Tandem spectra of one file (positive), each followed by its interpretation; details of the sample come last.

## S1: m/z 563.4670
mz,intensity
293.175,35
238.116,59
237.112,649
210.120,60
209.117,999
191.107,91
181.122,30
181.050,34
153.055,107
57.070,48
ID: Ion formula C35H63O5+; adduct and structure open. It comes off at 620 s.
Peak assignments: 57.070 C4H9+ | 153.055 C8H9O3+ | 191.107 C12H15O2+ | 209.117 C12H17O3+ | 237.112 C13H17O4+

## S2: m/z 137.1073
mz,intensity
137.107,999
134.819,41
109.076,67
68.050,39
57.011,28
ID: C8H13N2+; most likely C8H12N2 as [M+H]+. No structure assigned. It comes off at 661 s.
Ranked candidates: 2-ethyl-3,5-dimethylpyrazine, CCc1ncc(C)nc1C as [M+H]+ 0.31 | 1-ethyl-3,5-dimethylpyrazin-1-ium, CC[n+]1cc(C)nc(C)c1 as [M]+ 0.08 | 2-cyclobutyl-1-methylimidazole, Cn1ccnc1C1CCC1 as [M+H]+ 0.05 | not listed 0.56
Peak assignments: 68.050 C4H6N+ | 109.076 C6H9N2+ | 137.107 C8H13N2+ (precursor)

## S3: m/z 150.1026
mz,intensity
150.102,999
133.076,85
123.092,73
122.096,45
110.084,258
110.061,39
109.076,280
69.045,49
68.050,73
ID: Ion formula C8H12N3+; adduct and structure open. It comes off at 681 s.
Peak assignments: 68.050 C4H6N+ | 69.045 C3H5N2+ | 109.076 C6H9N2+ | 123.092 C7H11N2+ | 133.076 C8H9N2+ | 150.102 C8H12N3+ (precursor)

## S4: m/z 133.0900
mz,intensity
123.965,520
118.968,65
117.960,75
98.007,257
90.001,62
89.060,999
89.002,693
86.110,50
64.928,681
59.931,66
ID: No confident match or formula. It comes off at 702 s.

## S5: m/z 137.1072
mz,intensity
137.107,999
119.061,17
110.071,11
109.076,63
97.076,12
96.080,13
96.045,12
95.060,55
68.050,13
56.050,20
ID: Ion formula C8H13N2+; adduct and structure open. It comes off at 702 s.
Ranked candidates for C8H12N2 [M+H]+: 2-ethyl-3,5-dimethylpyrazine, CCc1ncc(C)nc1C 0.14 | 2,3,5,6-Tetramethylpyrazine, Cc1nc(C)c(C)nc1C 0.06 | 3-Ethyl-2,5-dimethylpyrazine, CCc1nc(C)cnc1C 0.06 | 2-Isopropyl-5-methylpyrazine, Cc1cnc(C(C)C)cn1 0.04 | 5-Ethyl-2,3-dimethylpyrazine, CCc1cnc(C)c(C)n1 0.03 | not listed 0.67
Peak assignments: 56.050 C3H6N+ | 68.050 C4H6N+ | 95.060 C5H7N2+ | 96.080 C6H10N+ | 97.076 C5H9N2+ | 109.076 C6H9N2+ | 137.107 C8H13N2+ (precursor)

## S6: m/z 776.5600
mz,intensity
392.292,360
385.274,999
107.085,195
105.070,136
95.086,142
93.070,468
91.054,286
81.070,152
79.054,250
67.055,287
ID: Ion formula C45H79NO7P+; adduct and structure open. Likely class: Glycerophospholipids. It comes off at 702 s.
Peak assignments: 67.055 C5H7+ | 79.054 C6H7+ | 81.070 C6H9+ | 91.054 C7H7+ | 93.070 C7H9+ | 95.086 C7H11+ | 105.070 C8H9+ | 107.085 C8H11+ | 385.274 C25H37O3+ | 392.292 C20H43NO4P+

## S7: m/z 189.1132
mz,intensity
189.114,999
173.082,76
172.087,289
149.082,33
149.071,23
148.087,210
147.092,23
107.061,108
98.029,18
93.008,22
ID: Ion formula C10H13N4+; adduct and structure open. It comes off at 703 s.
Peak assignments: 107.061 C6H7N2+ | 147.092 C9H11N2+ | 148.087 C8H10N3+ | 149.082 C7H9N4+ | 172.087 C10H10N3+ | 173.082 C9H9N4+ | 189.114 C10H13N4+ (precursor)

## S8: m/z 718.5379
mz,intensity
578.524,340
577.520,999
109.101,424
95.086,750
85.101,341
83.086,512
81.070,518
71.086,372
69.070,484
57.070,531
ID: [M+H]+ of PE 34:1, C39H76NO8P (rule-based lipid annotation). Only the total of carbons and double bonds is known. It comes off at 703 s.
Peak assignments: 57.070 C4H9+ | 69.070 C5H9+ | 71.086 C5H11+ | 81.070 C6H9+ | 83.086 C6H11+ | 85.101 C6H13+ | 95.086 C7H11+ | 109.101 C8H13+ | 577.520 C37H69O4+

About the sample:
Source: Mus musculus
MS platform: Q Exactive
Preparation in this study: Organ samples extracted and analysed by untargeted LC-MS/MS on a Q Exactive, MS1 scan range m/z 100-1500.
Sex: female
Dataset: ABX 3D Mouse Plates 22-28
Tags: 3DMouse
